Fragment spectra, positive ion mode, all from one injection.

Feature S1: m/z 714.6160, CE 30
[71.0860]=10.7 <C5H11+>|[81.0703]=14.1 <C6H9+>|[95.0859]=19.3 <C7H11+>|[97.1014]=8.8 <C7H13+>|[109.1014]=17.9 <C8H13+>|[111.1169]=10.5 <C8H15+>|[121.1014]=9.4 <C9H13+>|[135.1168]=19.4 <C10H15+>|[147.1166]=39.8 <C11H15+>|[149.1323]=17.3 <C11H17+>|[161.1321]=29.9 <C12H17+>|[165.1637]=10.2 <C12H21+>|[175.1478]=18.2 <C13H19+>|[189.1638]=16.5 <C14H21+>|[203.1792]=14.3 <C15H23+>|[243.2106]=14.6 <C18H27+>|[302.7801]=12.5|[369.3507]=100.0
ID: Lipid: CE 22:6 (C49H76O2, [M+NH4]+). Double-bond position and branching are not determined. RT 20.6 min.

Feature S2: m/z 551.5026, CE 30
[55.0549]=5.9 <C4H7+>|[57.0705]=100.0 <C4H9+>|[67.0548]=20.3 <C5H7+>|[69.0704]=25.8 <C5H9+>|[71.0861]=98.6 <C5H11+>|[81.0703]=51.5 <C6H9+>|[83.0859]=46.3 <C6H11+>|[85.1016]=72.9 <C6H13+>|[95.0858]=83.8 <C7H11+>|[97.1014]=27.9 <C7H13+>|[99.1170]=7.2 <C7H15+>|[109.1013]=45.5 <C8H13+>|[111.1169]=7.7 <C8H15+>|[123.1168]=25.6 <C9H15+>|[137.1323]=10.2 <C10H17+>|[239.2364]=14.3|[302.7896]=5.2|[551.5026]=22.6 <C35H67O4+ precursor>
ID: The ion is C35H67O4+. Likely class: Glycerolipids. Confidence 1.00. RT 20.8 min.

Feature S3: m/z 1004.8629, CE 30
[81.0703]=71.4 <C6H9+>|[83.0860]=53.4 <C6H11+>|[93.0702]=39.4 <C7H9+>|[95.0858]=100.0 <C7H11+>|[97.1014]=47.5 <C7H13+>|[107.0858]=30.7 <C8H11+>|[109.1012]=63.6 <C8H13+>|[111.1170]=33.8 <C8H15+>|[117.0701]=21.8 <C9H9+>|[121.1013]=30.6 <C9H13+>|[123.1170]=24.2 <C9H15+>|[131.0856]=33.9 <C10H11+>|[135.1168]=40.3 <C10H15+>|[145.1009]=27.0 <C11H13+>|[149.1325]=29.4 <C11H17+>|[171.1168]=24.0 <C13H15+>|[302.7982]=23.8|[659.5960]=65.6
ID: The ion is C65H114NO6+. Confidence 0.98. RT 21.0 min.

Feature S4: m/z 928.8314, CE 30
[67.0548]=45.0 <C5H7+>|[69.0704]=33.4 <C5H9+>|[71.0860]=45.8 <C5H11+>|[81.0703]=83.9 <C6H9+>|[83.0860]=46.8 <C6H11+>|[85.1016]=36.1 <C6H13+>|[93.0702]=40.1 <C7H9+>|[95.0858]=100.0 <C7H11+>|[97.1015]=45.0 <C7H13+>|[107.0856]=37.8 <C8H11+>|[109.1013]=64.2 <C8H13+>|[121.1012]=59.0 <C9H13+>|[123.1168]=37.5 <C9H15+>|[135.1167]=41.3 <C10H15+>|[163.1476]=27.8 <C12H19+>|[605.5498]=54.9|[627.5339]=34.4|[629.5493]=48.6
ID: Level 3: TG 56:4 | C59H106O6 | [M+NH4]+. Sum composition; the individual chains are not resolved. RT 20.9 min.

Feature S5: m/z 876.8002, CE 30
[67.0548]=17.9 <C5H7+>|[69.0704]=21.2 <C5H9+>|[71.0860]=24.4 <C5H11+>|[81.0703]=36.0 <C6H9+>|[83.0860]=33.1 <C6H11+>|[85.1015]=16.6 <C6H13+>|[95.0858]=44.8 <C7H11+>|[97.1014]=31.3 <C7H13+>|[109.1013]=33.4 <C8H13+>|[111.1169]=14.4 <C8H15+>|[121.1011]=18.4 <C9H13+>|[123.1169]=16.3 <C9H15+>|[135.1166]=20.4 <C10H15+>|[149.1321]=12.6 <C11H17+>|[247.2414]=12.5|[265.2520]=30.7|[577.5178]=100.0|[603.5333]=34.8
ID: Lipid: TG 52:2 (C55H102O6, [M+NH4]+). Sum composition; the individual chains are not resolved. RT 20.7 min.

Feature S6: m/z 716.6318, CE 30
[71.0859]=10.5 <C5H11+>|[95.0857]=18.1 <C7H11+>|[97.1013]=17.2 <C7H13+>|[109.1012]=21.8 <C8H13+>|[123.1168]=10.5 <C9H15+>|[135.1165]=26.9 <C10H15+>|[147.1166]=32.0 <C11H15+>|[149.1323]=10.6 <C11H17+>|[161.1323]=35.6 <C12H17+>|[163.1480]=12.4 <C12H19+>|[175.1475]=15.9 <C13H19+>|[203.1789]=10.8 <C15H23+>|[215.1787]=14.1|[259.2410]=11.0|[287.2720]=12.8|[302.7906]=32.4|[369.3507]=100.0|[702.6396]=9.9
ID: cholesteryl ester; CE 22:5; C49H78O2; [M+NH4]+. The chain is known only by its carbons and double bonds. RT 21.0 min.

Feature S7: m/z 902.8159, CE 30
[67.0548]=15.9 <C5H7+>|[69.0704]=21.7 <C5H9+>|[81.0703]=30.8 <C6H9+>|[83.0859]=28.9 <C6H11+>|[93.0702]=8.6 <C7H9+>|[95.0858]=42.6 <C7H11+>|[97.1014]=27.1 <C7H13+>|[109.1012]=27.2 <C8H13+>|[111.1169]=16.1 <C8H15+>|[121.1011]=26.4 <C9H13+>|[123.1168]=15.1 <C9H15+>|[135.1167]=27.9 <C10H15+>|[149.1322]=13.0 <C11H17+>|[247.2416]=14.9 <C18H31+>|[265.2520]=32.0|[302.7953]=9.0|[339.2883]=9.0|[603.5334]=100.0
ID: triacylglycerol; TG 54:3; C57H104O6; [M+NH4]+. Only the total of carbons and double bonds is known. RT 20.8 min.

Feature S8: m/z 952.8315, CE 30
[67.0548]=39.7 <C5H7+>|[69.0704]=38.2 <C5H9+>|[71.0860]=40.5 <C5H11+>|[81.0703]=71.7 <C6H9+>|[83.0859]=48.4 <C6H11+>|[85.1016]=31.0 <C6H13+>|[93.0701]=24.1 <C7H9+>|[95.0858]=100.0 <C7H11+>|[97.1014]=33.9 <C7H13+>|[109.1013]=56.6 <C8H13+>|[121.1011]=43.2 <C9H13+>|[123.1167]=25.2 <C9H15+>|[131.0854]=31.9 <C10H11+>|[135.1166]=33.5 <C10H15+>|[145.1010]=23.8 <C11H13+>|[341.2833]=32.1|[577.5173]=59.1|[653.5492]=24.0
ID: [M+NH4]+ of TG 58:6, C61H106O6 (rule-based lipid annotation). Sum composition; the individual chains are not resolved. RT 20.6 min.

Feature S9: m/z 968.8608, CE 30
[67.0548]=40.1 <C5H7+>|[69.0704]=39.4 <C5H9+>|[81.0703]=94.3 <C6H9+>|[83.0859]=62.5 <C6H11+>|[93.0700]=30.4 <C7H9+>|[95.0858]=100.0 <C7H11+>|[97.1013]=48.4 <C7H13+>|[107.0856]=28.7 <C8H11+>|[109.1013]=60.7 <C8H13+>|[121.1012]=56.8 <C9H13+>|[123.1168]=32.1 <C9H15+>|[135.1165]=63.1 <C10H15+>|[149.1324]=37.6 <C11H17+>|[265.2519]=33.6|[331.2985]=33.7|[384.3252]=24.4|[603.5320]=40.5|[669.5800]=88.8
ID: Best formula C62H110O6 as [M+NH4]+; not identified further. RT 21.0 min.

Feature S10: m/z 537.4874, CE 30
[57.0705]=99.2 <C4H9+>|[62.0880]=11.8|[67.0548]=18.4 <C5H7+>|[69.0703]=30.3 <C5H9+>|[71.0860]=100.0 <C5H11+>|[81.0703]=53.7 <C6H9+>|[83.0859]=41.9 <C6H11+>|[85.1016]=78.0 <C6H13+>|[95.0858]=74.7 <C7H11+>|[97.1014]=20.7 <C7H13+>|[109.1013]=41.6 <C8H13+>|[123.1167]=28.5 <C9H15+>|[137.1321]=17.0 <C10H17+>|[225.2209]=10.2 <C15H29O+>|[281.2939]=16.8|[282.2780]=56.5|[302.7878]=18.4|[537.4899]=15.5 <C34H65O4+ precursor>
ID: Tentative composition C34H65O4+. RT 21.0 min.

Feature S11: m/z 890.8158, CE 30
[67.0548]=20.4 <C5H7+>|[69.0705]=26.3 <C5H9+>|[71.0861]=19.8 <C5H11+>|[81.0703]=45.5 <C6H9+>|[83.0860]=42.6 <C6H11+>|[95.0858]=60.6 <C7H11+>|[97.1015]=38.5 <C7H13+>|[109.1014]=40.6 <C8H13+>|[111.1169]=17.8 <C8H15+>|[121.1011]=23.7 <C9H13+>|[123.1168]=23.0 <C9H15+>|[135.1167]=26.8 <C10H15+>|[247.2415]=13.9|[265.2522]=34.3|[577.5176]=20.2|[591.5333]=100.0|[603.5338]=46.5|[617.5504]=13.9 <C40H73O4+>
ID: Lipid: TG 53:2 (C56H104O6, [M+NH4]+). RT 20.9 min.

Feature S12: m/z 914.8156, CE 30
[67.0548]=35.9 <C5H7+>|[69.0704]=53.0 <C5H9+>|[81.0703]=84.1 <C6H9+>|[83.0859]=67.0 <C6H11+>|[93.0701]=22.5 <C7H9+>|[95.0858]=100.0 <C7H11+>|[97.1015]=45.4 <C7H13+>|[107.0856]=24.4 <C8H11+>|[109.1014]=59.9 <C8H13+>|[111.1169]=33.0 <C8H15+>|[121.1012]=57.3 <C9H13+>|[123.1168]=31.7 <C9H15+>|[135.1166]=49.5 <C10H15+>|[265.2517]=42.4|[339.2885]=58.0|[603.5333]=52.8|[615.5339]=56.5|[617.5497]=23.1
ID: Lipid: TG 55:4 (C58H104O6, [M+NH4]+). Sum composition; the individual chains are not resolved. RT 20.6 min.

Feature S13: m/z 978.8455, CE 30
[69.0704]=34.9 <C5H9+>|[71.0860]=51.5 <C5H11+>|[79.0547]=34.8 <C6H7+>|[81.0703]=87.6 <C6H9+>|[83.0859]=61.5 <C6H11+>|[85.1015]=31.2 <C6H13+>|[93.0702]=34.1 <C7H9+>|[95.0858]=100.0 <C7H11+>|[97.1015]=45.4 <C7H13+>|[105.0701]=35.4 <C8H9+>|[109.1012]=64.6 <C8H13+>|[119.0856]=27.3 <C9H11+>|[121.1011]=31.2 <C9H13+>|[123.1168]=41.6 <C9H15+>|[239.2360]=32.6|[302.7835]=72.4|[633.5802]=80.1|[717.7283]=30.3 <C52H93+>
ID: Tentative composition C63H112NO6+. RT 20.9 min.

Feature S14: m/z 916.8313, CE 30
[67.0547]=45.6 <C5H7+>|[69.0704]=44.3 <C5H9+>|[71.0860]=20.4 <C5H11+>|[81.0703]=84.5 <C6H9+>|[83.0859]=75.1 <C6H11+>|[95.0858]=99.6 <C7H11+>|[97.1014]=59.8 <C7H13+>|[109.1013]=59.3 <C8H13+>|[111.1170]=23.8 <C8H15+>|[121.1011]=50.3 <C9H13+>|[123.1168]=30.4 <C9H15+>|[135.1167]=45.5 <C10H15+>|[149.1322]=24.7 <C11H17+>|[265.2520]=39.0|[302.7856]=33.0|[589.5182]=21.9|[603.5323]=42.6|[617.5490]=100.0
ID: [M+NH4]+ of TG 55:3, C58H106O6 (rule-based lipid annotation). Only the total of carbons and double bonds is known. RT 21.0 min.

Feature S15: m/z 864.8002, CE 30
[67.0548]=25.6 <C5H7+>|[69.0704]=34.3 <C5H9+>|[71.0860]=71.8 <C5H11+>|[81.0703]=68.1 <C6H9+>|[83.0859]=64.5 <C6H11+>|[85.1016]=49.6 <C6H13+>|[95.0858]=97.9 <C7H11+>|[97.1014]=48.6 <C7H13+>|[109.1013]=56.6 <C8H13+>|[111.1170]=17.8 <C8H15+>|[121.1012]=16.6 <C9H13+>|[123.1168]=36.0 <C9H15+>|[135.1168]=15.5 <C10H15+>|[239.2365]=33.8|[551.5021]=32.8|[565.5176]=75.4|[577.5180]=62.5|[591.5333]=100.0
ID: Level 3: TG 51:1 | C54H102O6 | [M+NH4]+. RT 21.0 min.

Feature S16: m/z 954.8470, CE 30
[67.0547]=50.2 <C5H7+>|[69.0705]=41.2 <C5H9+>|[71.0861]=36.3 <C5H11+>|[81.0703]=85.2 <C6H9+>|[83.0860]=50.5 <C6H11+>|[85.1016]=34.0 <C6H13+>|[93.0702]=24.6 <C7H9+>|[95.0858]=100.0 <C7H11+>|[97.1015]=34.1 <C7H13+>|[105.0701]=22.4 <C8H9+>|[109.1013]=59.3 <C8H13+>|[121.1012]=51.1 <C9H13+>|[123.1169]=29.3 <C9H15+>|[135.1166]=36.9 <C10H15+>|[343.2984]=34.7|[577.5177]=78.1|[655.5636]=45.5|[681.5793]=23.1
ID: Lipid: TG 58:5 (C61H108O6, [M+NH4]+). Only the total of carbons and double bonds is known. RT 20.9 min.

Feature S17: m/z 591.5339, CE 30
[55.0548]=14.0 <C4H7+>|[57.0705]=63.2 <C4H9+>|[67.0548]=36.7 <C5H7+>|[69.0704]=43.9 <C5H9+>|[71.0860]=64.7 <C5H11+>|[81.0703]=63.9 <C6H9+>|[83.0859]=66.2 <C6H11+>|[85.1016]=42.4 <C6H13+>|[95.0858]=100.0 <C7H11+>|[97.1014]=47.6 <C7H13+>|[109.1013]=59.4 <C8H13+>|[111.1169]=20.7 <C8H15+>|[121.1012]=26.8 <C9H13+>|[123.1168]=29.2 <C9H15+>|[135.1166]=26.8 <C10H15+>|[137.1321]=11.0 <C10H17+>|[149.1322]=12.7 <C11H17+>|[591.5336]=25.9 <C38H71O4+ precursor>
ID: The ion is C38H71O4+. Confidence 1.00. Co-elutes with S15, which gives this ion as a fragment: possibly formed in the source. RT 21.0 min.

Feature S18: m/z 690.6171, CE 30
[51.0016]=9.0|[57.0705]=10.6 <C4H9+>|[81.0703]=13.6 <C6H9+>|[83.0861]=11.5 <C6H11+>|[95.0859]=17.4 <C7H11+>|[109.1013]=18.8 <C8H13+>|[135.1166]=27.3 <C10H15+>|[147.1165]=34.3 <C11H15+>|[149.1323]=19.4 <C11H17+>|[161.1322]=37.9 <C12H17+>|[175.1479]=24.6 <C13H19+>|[189.1637]=12.8 <C14H21+>|[203.1792]=10.9 <C15H23+>|[215.1788]=16.7|[257.2251]=8.5|[259.2412]=17.1|[302.7918]=84.3|[369.3507]=100.0
ID: [M+NH4]+ of CE 20:4, C47H76O2 (rule-based lipid annotation). Double-bond position and branching are not determined. RT 20.9 min.

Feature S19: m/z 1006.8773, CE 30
[81.0703]=78.3 <C6H9+>|[83.0859]=60.2 <C6H11+>|[93.0703]=34.0 <C7H9+>|[95.0858]=100.0 <C7H11+>|[97.1014]=42.0 <C7H13+>|[107.0857]=35.4 <C8H11+>|[109.1013]=61.1 <C8H13+>|[119.0856]=24.0 <C9H11+>|[121.1012]=69.8 <C9H13+>|[123.1167]=22.5 <C9H15+>|[131.0854]=29.4 <C10H11+>|[135.1166]=61.0 <C10H15+>|[145.1009]=23.2 <C11H13+>|[149.1323]=23.9 <C11H17+>|[265.2522]=22.9|[369.3142]=24.2|[603.5329]=42.5|[707.5957]=36.1
ID: Lipid: TG 62:7 (C65H112O6, [M+NH4]+). RT 21.0 min.

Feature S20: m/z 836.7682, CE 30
[67.0548]=10.1 <C5H7+>|[69.0704]=10.8 <C5H9+>|[71.0860]=27.9 <C5H11+>|[81.0702]=34.9 <C6H9+>|[83.0860]=26.5 <C6H11+>|[85.1015]=15.6 <C6H13+>|[95.0857]=44.2 <C7H11+>|[97.1015]=25.1 <C7H13+>|[109.1011]=24.9 <C8H13+>|[123.1167]=23.2 <C9H15+>|[137.1324]=15.1 <C10H17+>|[151.1476]=10.7 <C11H19+>|[302.8004]=28.5|[458.3606]=9.6|[551.5020]=42.4|[563.5023]=100.0|[702.6339]=13.6|[811.5086]=9.8
ID: Level 3: TG 49:1 | C52H98O6 | [M+NH4]+. RT 21.0 min.

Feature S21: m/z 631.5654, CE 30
[55.0549]=24.9 <C4H7+>|[57.0705]=26.6 <C4H9+>|[67.0548]=51.7 <C5H7+>|[69.0704]=74.9 <C5H9+>|[71.0861]=15.5 <C5H11+>|[81.0703]=69.7 <C6H9+>|[83.0860]=69.5 <C6H11+>|[95.0858]=100.0 <C7H11+>|[97.1014]=70.7 <C7H13+>|[107.0855]=14.4 <C8H11+>|[109.1013]=58.3 <C8H13+>|[111.1169]=25.7 <C8H15+>|[121.1012]=42.3 <C9H13+>|[123.1167]=23.2 <C9H15+>|[135.1166]=39.7 <C10H15+>|[149.1323]=21.3 <C11H17+>|[264.2678]=21.9|[631.5648]=20.6 <C41H75O4+ precursor>
ID: C41H75O4+; most likely C41H76O5 as [M+H-H2O]+. No structure assigned. Confidence 0.91. RT 20.6 min.

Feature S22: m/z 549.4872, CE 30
[55.0549]=16.8 <C4H7+>|[57.0705]=75.1 <C4H9+>|[67.0548]=41.7 <C5H7+>|[69.0704]=55.4 <C5H9+>|[71.0860]=74.2 <C5H11+>|[81.0703]=76.0 <C6H9+>|[83.0859]=71.1 <C6H11+>|[85.1016]=50.1 <C6H13+>|[95.0858]=100.0 <C7H11+>|[97.1014]=43.1 <C7H13+>|[109.1013]=54.4 <C8H13+>|[111.1169]=21.2 <C8H15+>|[121.1011]=35.5 <C9H13+>|[123.1168]=32.3 <C9H15+>|[135.1166]=36.6 <C10H15+>|[137.1322]=18.0 <C10H17+>|[149.1323]=12.7 <C11H17+>|[549.4861]=24.5 <C35H65O4+ precursor>
ID: C35H65O4+; most likely C35H66O5 as [M+H-H2O]+. No structure assigned. Confidence 0.97. RT 20.8 min.

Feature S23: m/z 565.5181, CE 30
[55.0549]=7.2 <C4H7+>|[57.0705]=100.0 <C4H9+>|[67.0548]=25.2 <C5H7+>|[69.0704]=19.5 <C5H9+>|[71.0860]=96.9 <C5H11+>|[81.0703]=50.8 <C6H9+>|[83.0859]=44.0 <C6H11+>|[85.1015]=72.4 <C6H13+>|[95.0858]=80.3 <C7H11+>|[97.1014]=32.5 <C7H13+>|[99.1170]=8.2 <C7H15+>|[109.1013]=50.3 <C8H13+>|[111.1170]=12.3 <C8H15+>|[123.1167]=23.6 <C9H15+>|[137.1322]=14.1 <C10H17+>|[239.2370]=7.0 <C16H31O+>|[302.7870]=12.5|[565.5178]=24.3 <C36H69O4+ precursor>
ID: The ion is C36H69O4+. Likely class: Glycerolipids. Confidence 0.93. RT 21.0 min.

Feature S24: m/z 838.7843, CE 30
[67.0548]=8.3 <C5H7+>|[69.0704]=13.0 <C5H9+>|[71.0860]=46.9 <C5H11+>|[81.0703]=33.4 <C6H9+>|[83.0859]=39.4 <C6H11+>|[85.1016]=36.9 <C6H13+>|[95.0858]=50.7 <C7H11+>|[97.1014]=30.3 <C7H13+>|[109.1013]=40.7 <C8H13+>|[111.1169]=14.9 <C8H15+>|[123.1168]=25.8 <C9H15+>|[137.1322]=12.8 <C10H17+>|[239.2364]=28.7|[302.7971]=9.8|[537.4861]=13.0|[551.5023]=57.9|[565.5176]=100.0|[579.5334]=7.6
ID: Lipid: TG 49:0 (C52H100O6, [M+NH4]+). Sum composition; the individual chains are not resolved. RT 21.0 min.

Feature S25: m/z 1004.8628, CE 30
[79.0547]=22.9 <C6H7+>|[81.0703]=84.6 <C6H9+>|[83.0860]=54.8 <C6H11+>|[91.0546]=22.1 <C7H7+>|[93.0701]=41.1 <C7H9+>|[95.0858]=100.0 <C7H11+>|[97.1015]=40.2 <C7H13+>|[107.0857]=33.7 <C8H11+>|[109.1013]=57.3 <C8H13+>|[119.0856]=25.4 <C9H11+>|[121.1012]=60.3 <C9H13+>|[123.1168]=24.3 <C9H15+>|[131.0854]=27.8 <C10H11+>|[133.1010]=23.0 <C10H13+>|[135.1167]=52.8 <C10H15+>|[145.1010]=25.8 <C11H13+>|[149.1323]=27.5 <C11H17+>|[603.5343]=26.3 <C39H71O4+>
ID: Lipid: TG 62:8 (C65H110O6, [M+NH4]+). RT 20.6 min.

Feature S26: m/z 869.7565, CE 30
[69.0704]=24.4 <C5H9+>|[71.0861]=28.9 <C5H11+>|[81.0703]=15.9 <C6H9+>|[83.0860]=28.4 <C6H11+>|[85.1015]=22.4 <C6H13+>|[95.0858]=31.3 <C7H11+>|[97.1013]=13.8 <C7H13+>|[109.1013]=22.5 <C8H13+>|[123.1170]=15.9 <C9H15+>|[302.7998]=32.1|[551.5023]=22.2 <C33H68NaO4+>|[565.5180]=27.7 <C34H70NaO4+>|[577.5181]=22.2 <C35H70NaO4+>|[591.5329]=52.7 <C36H72NaO4+>|[599.4978]=17.5|[613.5131]=35.4|[704.6675]=17.2|[869.7541]=100.0 <C54H102NaO6+ precursor>
ID: Tentative composition C54H102NaO6+. RT 21.0 min.

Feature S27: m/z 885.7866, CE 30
[67.0548]=43.9 <C5H7+>|[69.0704]=56.6 <C5H9+>|[81.0703]=77.2 <C6H9+>|[83.0860]=78.1 <C6H11+>|[93.0702]=18.5 <C7H9+>|[95.0858]=100.0 <C7H11+>|[97.1015]=67.0 <C7H13+>|[109.1014]=64.6 <C8H13+>|[111.1171]=31.8 <C8H15+>|[121.1012]=60.2 <C9H13+>|[123.1169]=24.0 <C9H15+>|[135.1167]=60.4 <C10H15+>|[149.1323]=34.5 <C11H17+>|[247.2417]=21.8 <C18H31+>|[265.2520]=32.5|[302.7878]=20.6|[339.2887]=41.2|[603.5335]=46.9
ID: C57H105O6+; most likely C57H104O6 as [M+H]+. No structure assigned. Confidence 0.99. RT 20.6 min.

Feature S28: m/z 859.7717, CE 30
[67.0548]=29.4 <C5H7+>|[69.0704]=38.5 <C5H9+>|[71.0861]=53.5 <C5H11+>|[81.0704]=69.4 <C6H9+>|[83.0860]=69.1 <C6H11+>|[85.1017]=24.6 <C6H13+>|[95.0858]=100.0 <C7H11+>|[97.1014]=47.2 <C7H13+>|[109.1013]=60.3 <C8H13+>|[111.1169]=22.2 <C8H15+>|[121.1013]=39.4 <C9H13+>|[123.1169]=34.1 <C9H15+>|[135.1168]=35.9 <C10H15+>|[149.1324]=21.0 <C11H17+>|[265.2519]=22.0|[302.8001]=18.2|[339.2883]=19.3|[577.5173]=37.6
ID: C55H103O6+; most likely C55H102O6 as [M+H]+. No structure assigned. Confidence 0.95. RT 20.7 min.

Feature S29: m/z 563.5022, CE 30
[55.0548]=11.4 <C4H7+>|[57.0705]=60.2 <C4H9+>|[67.0548]=20.1 <C5H7+>|[69.0704]=45.5 <C5H9+>|[71.0860]=50.7 <C5H11+>|[81.0703]=63.7 <C6H9+>|[83.0859]=54.5 <C6H11+>|[85.1015]=28.6 <C6H13+>|[95.0858]=100.0 <C7H11+>|[97.1015]=38.5 <C7H13+>|[109.1012]=43.9 <C8H13+>|[111.1166]=14.0 <C8H15+>|[121.1013]=20.2 <C9H13+>|[123.1168]=21.8 <C9H15+>|[135.1165]=21.6 <C10H15+>|[149.1320]=12.2 <C11H17+>|[302.7954]=27.8|[563.4995]=25.7 <C36H67O4+ precursor>
ID: C36H67O4+; most likely C36H68O5 as [M+H-H2O]+. No structure assigned. Confidence 0.96. RT 20.9 min.

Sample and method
Acquired on: Thermo Q Exactive HF-X Orbitrap
Preparation in this study: Cells treated 24 h, MTBE/methanol lipid extraction with SPLASH LIPIDOMIX internal standard; reversed phase C30 LC, Q Exactive HF-X, polarity switching, MS 200-1400 m/z.
Study design: Hep3B liver cells expressing wild type or I148M mutant PNPLA3 were grown with or without oleic acid to study effects on the cellular lipidome. The design crosses genotype with oleic acid supplementation, with three biological replicates and technical injections each.
This injection: run type: pooled QC; method: data-dependent MS2, positive mode; material: Hep3B Cells; chromatography: Reversed phase; Thermo Accucore C30 (150 x 2.1mm,2.6um)
Study: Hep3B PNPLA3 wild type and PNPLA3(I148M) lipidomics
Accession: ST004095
